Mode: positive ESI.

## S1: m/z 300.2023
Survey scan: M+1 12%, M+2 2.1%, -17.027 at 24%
[[89.0599,1000] [C4H9O2+ from *CCOCCO]  [283.1756,673] [C12H27O7+ loss of NH3]  [133.0861,559] [C6H13O3+ from *CCOCCOCCO]  [177.1124,188]  [195.1232,38]  [239.1491,34]]
Best structure, with high confidence: Hexaethylene glycol, OCCOCCOCCOCCOCCOCCO (C12H26O7, [M+NH4]+). Likely class: Organooxygen compounds. Elutes at 1.4 min. Energy setting: 30.
Ranked candidates for C12H26O7 [M+NH4]+: Hexaethylene glycol, OCCOCCOCCOCCOCCOCCO (0.95); something else (0.05)

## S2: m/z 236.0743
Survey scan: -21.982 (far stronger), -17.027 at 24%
[[219.0478,1000] [C12H11O2S+ loss of NH3]  [141.0003,105] [C6H5O2S+ loss of C6H9N]  [233.2096,82]  [162.9356,74]]
Composition C12H14NO2S+; not identified further. Elutes at 1.8 min. Energy setting: 30.

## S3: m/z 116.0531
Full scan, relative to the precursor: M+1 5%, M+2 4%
[[116.0531,1000] [C5H10NS+ (precursor)]  [82.0653,92] [C5H8N+ loss of H2S]  [59.9906,72] [CH2NS+ loss of C4H8]  [99.0265,61] [C5H7S+ loss of NH3]  [70.0653,29] [C4H8N+ loss of CH2S]  [55.0545,18] [C4H7+ loss of CH3NS]  [83.0731,17]  [65.0388,13] [C5H5+ loss of H5NS]]
Composition C5H10NS+; not identified further. Elutes at 1.5 min. Energy setting: 30.

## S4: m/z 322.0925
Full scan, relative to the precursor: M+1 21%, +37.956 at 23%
[[146.0602,1000] [C9H8NO+ loss of C6H8O6]  [322.0924,234] [C15H16NO7+ (precursor)]  [164.0706,75] [C9H10NO2+ loss of C6H6O5]  [174.0550,56] [C10H8NO2+ loss of C5H8O5]  [276.0867,46] [C14H14NO5+ loss of CH2O2]  [258.0765,35]  [234.0766,27]  [304.0829,25]]
Composition C15H16NO7+; not identified further. Elutes at 1.7 min. Energy setting: 30.
Ranked candidates: O=C1OC2C(O)COC2(O)C1(O)Cc1c[nH]c2cccc(O)c12 as [M+H]+ (in silico) (0.08); O=C(OC1=C(CO)N=C2C=CC=CC21)C1OC(O)(CO)C(O)C1O as [M+H-H2O]+ (0.03); something else (0.89)

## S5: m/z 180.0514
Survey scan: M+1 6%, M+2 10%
[[116.0531,1000] [C5H10NS+ loss of CH4OS]]
Ion C6H14NOS2+, likely [M+H]+ of C6H13NOS2; structure open. Elutes at 1.5 min. Energy setting: 30.

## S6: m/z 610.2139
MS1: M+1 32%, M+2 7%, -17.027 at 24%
[[207.0655,1000] [C11H11O4+]  [175.0392,245] [C10H7O3+]  [147.0443,43] [C9H7O2+]  [369.1187,40] [C17H21O9+]  [575.1765,32]  [351.1080,28]  [225.0759,26]  [119.0495,26]  [127.0391,21]]
[M+NH4]+ of C28H32O14: Disinapoyl Hexoside, COc1cc(C=CC(=O)OC2OC(CO)C(O)C(O)C2OC(=O)C=Cc2cc(OC)c(O)c(OC)c2)cc(OC)c1O, or an isomer much like it. Likely class: Cinnamic acids and derivatives. Elutes at 1.4 min. Energy setting: 30.
Ranked candidates for C28H32O14 [M+NH4]+: Disinapoyl Hexoside, COc1cc(C=CC(=O)OC2OC(CO)C(O)C(O)C2OC(=O)C=Cc2cc(OC)c(O)c(OC)c2)cc(OC)c1O (0.25); COc1cc(C=CC(=O)OC2OC(CO)C(O)C(OC(=O)C=Cc3cc(OC)c(O)c(OC)c3)C2O)cc(OC)c1O (0.17); COc1cc(C=CC(=O)OCC2OC(O)C(O)C(OC(=O)C=Cc3cc(OC)c(O)c(OC)c3)C2O)cc(OC)c1O (in silico) (0.04); COc1cc(C=CC(=O)OCC2OC(OC(=O)C=Cc3cc(OC)c(O)c(OC)c3)C(O)C(O)C2O)cc(OC)c1O (0.03); something else (0.51)

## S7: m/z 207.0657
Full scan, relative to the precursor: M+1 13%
[[175.0392,1000] [C10H7O3+ loss of CH4O]  [207.0654,477] [C11H11O4+ (precursor)]  [147.0442,461] [C9H7O2+ loss of C2H4O2]  [119.0493,393] [C8H7O+ loss of C3H4O3]  [91.0543,115] [C7H7+ loss of C4H4O4]  [157.0399,46]  [179.0704,46] [C10H11O3+ loss of CO]]
Composition C11H11O4+; not identified further. Likely class: Cinnamic acids and derivatives. May be an in-source fragment. Elutes at 1.4 min. Energy setting: 30.

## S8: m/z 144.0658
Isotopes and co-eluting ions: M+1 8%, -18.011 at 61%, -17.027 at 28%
[[58.0656,1000] [C3H8N+ loss of C3H2O3]  [98.0605,837] [C5H8NO+ loss of CH2O2]  [84.0449,815] [C4H6NO+ loss of C2H4O2]  [98.0969,684]]
Composition C6H10NO3+; not identified further. Elutes at 1.7 min. Energy setting: 30.

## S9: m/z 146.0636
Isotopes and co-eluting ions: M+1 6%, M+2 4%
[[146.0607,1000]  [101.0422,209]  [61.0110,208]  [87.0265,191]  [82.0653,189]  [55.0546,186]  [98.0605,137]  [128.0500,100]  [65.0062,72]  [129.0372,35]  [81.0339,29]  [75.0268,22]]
No annotation. Elutes at 1.5 min. Energy setting: 30.

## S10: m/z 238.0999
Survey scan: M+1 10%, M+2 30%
[[238.0995,1000] [C13H17ClNO+ (precursor)]  [207.0575,528] [C12H12ClO+ loss of CH5N]  [125.0155,470] [C7H6Cl+ chlorobenzyl]  [220.0892,417] [C13H15ClN+ loss of H2O]  [179.0626,406] [C11H12Cl+ loss of C2H5NO]  [163.0305,86] [C10H8Cl+ loss of C3H9NO]  [189.0472,56] [C12H10Cl+ loss of CH7NO]  [152.0261,43] [C8H7ClN+ loss of C5H10O]  [67.0544,22] [C5H7+ loss of C8H10ClNO]  [165.0103,18]  [154.0781,11]]
[M+H]+, C13H16ClNO, c1ccc(C2(NC)CCCCC2=O)c(Cl)c1, Ketamine [level 2] A positional isomer or stereoisomer could give the same spectrum. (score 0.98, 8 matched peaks). Elutes at 1.7 min. Energy setting: 30.

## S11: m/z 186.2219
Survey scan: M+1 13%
[[186.2220,1000] [C12H28N+ (precursor)]  [130.1593,51] [C8H20N+ loss of C4H8]  [74.0965,8] [C4H12N+ loss of C8H16]  [57.0701,7] [C4H9+ loss of C8H19N]]
Composition C12H28N+; not identified further. Elutes at 1.7 min. Energy setting: 30.

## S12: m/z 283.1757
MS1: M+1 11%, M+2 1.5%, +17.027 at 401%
[[89.0599,1000] [C4H9O2+ from *CCOCCO]  [133.0861,460] [C6H13O3+ from *CCOCCOCCO]  [283.1754,112] [C12H27O7+ (precursor)]  [177.1124,96] [C8H17O4+ from *CCOCCOCCOCCO]  [107.0704,27]  [121.0286,24]  [239.1489,21] [C10H23O6+ loss of C2H4O]  [195.1231,20] [C8H19O5+ from *OCCOCCOCCOCCO]]
[M+H]+ of Hexaethylene glycol (C12H26O7); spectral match. C(COCCO)OCCOCCOCCOCCO Isomers are not excluded. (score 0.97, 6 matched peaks). Elutes at 1.4 min. Energy setting: 30.

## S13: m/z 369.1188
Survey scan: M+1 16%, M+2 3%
[[207.0655,1000] [C11H11O4+ loss of C6H10O5]  [175.0393,325] [C10H7O3+ loss of C7H14O6]  [69.0337,87] [C4H5O+]  [127.0391,67] [C6H7O3+]  [147.0443,61] [C9H7O2+]  [119.0494,39]  [351.1081,31]]
Composition C17H21O9+; not identified further. Likely class: Cinnamic acids and derivatives. Elutes at 1.4 min. Energy setting: 30.

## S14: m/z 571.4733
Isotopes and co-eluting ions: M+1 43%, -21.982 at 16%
[[571.4727,1000] [C37H63O4+ (precursor)]  [83.0856,280] [C6H11+]  [69.0701,264] [C5H9+]  [97.1013,255] [C7H13+]  [93.0700,196] [C7H9+]  [81.0700,184] [C6H9+]  [95.0857,166] [C7H11+]  [55.0546,155] [C4H7+]  [121.1013,155] [C9H13+]  [67.0545,149] [C5H7+]  [79.0544,143] [C6H7+]  [107.0857,115] [C8H11+]  [57.0703,110] [C4H9+]  [111.1170,98] [C8H15+]]
Composition C37H63O4+; not identified further. Likely class: Glycerolipids. Elutes at 1.4 min. Energy setting: 30.

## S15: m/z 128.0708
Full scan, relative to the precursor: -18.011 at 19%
[[110.0601,1000] [C6H8NO+ loss of H2O]  [100.0759,949] [C5H10NO+ loss of CO]  [128.0708,902] [C6H10NO2+ (precursor)]  [82.0653,871] [C5H8N+ loss of CH2O2]  [86.0601,58] [C4H8NO+ loss of C2H2O]  [70.0653,52] [C4H8N+ loss of C2H2O2]]
Ion C6H10NO2+, likely [M+H]+ of C6H9NO2; structure open. Elutes at 1.5 min. Energy setting: 30.

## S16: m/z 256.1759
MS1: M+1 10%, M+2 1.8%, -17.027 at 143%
[[89.0599,1000] [C4H9O2+ from *CCOCCO]  [239.1493,902] [C10H23O6+ loss of NH3]  [133.0862,598] [C6H13O3+ from *CCOCCOCCO]  [177.1125,105] [C8H17O4+ from *CCOCCOCCOCCO]  [151.0969,76] [C6H15O4+ from *OCCOCCOCCO]  [195.1233,53] [C8H19O5+ from *OCCOCCOCCOCCO]  [107.0703,20]]
Best structure, with high confidence: pentaethylene glycol, OCCOCCOCCOCCOCCO (C10H22O6, [M+NH4]+). Likely class: Organooxygen compounds. Elutes at 1.4 min. Energy setting: 30.
Ranked candidates for C10H22O6 [M+NH4]+: pentaethylene glycol, OCCOCCOCCOCCOCCO (0.91); something else (0.09)

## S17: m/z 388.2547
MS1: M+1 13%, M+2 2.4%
[[89.0599,1000] [C4H9O2+ from *CCOCCO]  [133.0861,612] [C6H13O3+ from *CCOCCOCCO]  [371.2281,393] [C16H35O9+ loss of NH3]  [177.1124,216] [C8H17O4+ from *CCOCCOCCOCCO]  [327.2020,36]  [87.0442,35]  [221.1391,33]  [283.1755,30]  [107.0705,25]]
Best structure, with high confidence: Octaethylene glycol, OCCOCCOCCOCCOCCOCCOCCOCCO (C16H34O9, [M+NH4]+). Likely class: Organooxygen compounds. Elutes at 1.4 min. Energy setting: 30.
Ranked candidates for C16H34O9 [M+NH4]+: Octaethylene glycol, OCCOCCOCCOCCOCCOCCOCCOCCO (0.92); something else (0.08)

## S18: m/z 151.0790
[[69.0701,1000] [C5H9+ loss of CH6O2S]  [89.0599,354] [C4H9O2+ loss of C2H6S]  [133.0683,266] [C6H13OS+ loss of H2O]  [87.0807,208] [C5H11O+ loss of CH4OS]  [151.0783,133] [C6H15O2S+ (precursor)]  [123.0808,24]  [65.0058,22]]
Ion C6H15O2S+, likely [M+H]+ of C6H14O2S; structure open. Elutes at 1.7 min. Energy setting: 30.
Ranked candidates for C6H14O2S [M+H]+: 5-methylsulfinylpentan-1-ol, CS(=O)CCCCCO (0.19); 2-methyl-4-methylsulfinylbutan-2-ol, CS(=O)CCC(C)(C)O (0.07); CC(O)CCC[S+](C)[O-] (in silico) (0.03); CCCC(O)C[S+](C)[O-] (in silico) (0.03); something else (0.68)

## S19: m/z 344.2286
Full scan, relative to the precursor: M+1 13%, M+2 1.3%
[[89.0599,1000] [C4H9O2+ from *CCOCCO]  [133.0861,700] [C6H13O3+ from *CCOCCOCCO]  [327.2018,519] [C14H31O8+ loss of NH3]  [177.1124,194] [C8H17O4+ from *CCOCCOCCOCCO]  [283.1757,39]  [221.1388,31]  [239.1494,31]  [87.0442,26]  [107.0706,22]]
Best structure, with high confidence: heptaethylene glycol, OCCOCCOCCOCCOCCOCCOCCO (C14H30O8, [M+NH4]+). Elutes at 1.4 min. Energy setting: 30.
Ranked candidates for C14H30O8 [M+NH4]+: heptaethylene glycol, OCCOCCOCCOCCOCCOCCOCCO (0.96); something else (0.04)

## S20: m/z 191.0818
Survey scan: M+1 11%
[[146.0602,1000] [C9H8NO+ loss of CH3NO]  [174.0552,255] [C10H8NO2+ loss of NH3]  [191.0818,50] [C10H11N2O2+ (precursor)]]
Composition C10H11N2O2+; not identified further. Likely class: Indoles and derivatives. Elutes at 1.5 min. Energy setting: 30.

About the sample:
Organism or sample type: Arabidopsis thaliana
MS platform: Thermo Q Exactive HF hybrid Orbitrap
This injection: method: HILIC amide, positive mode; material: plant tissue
Study: Arabidopsis Nit1 knockout metabolomics
Accession: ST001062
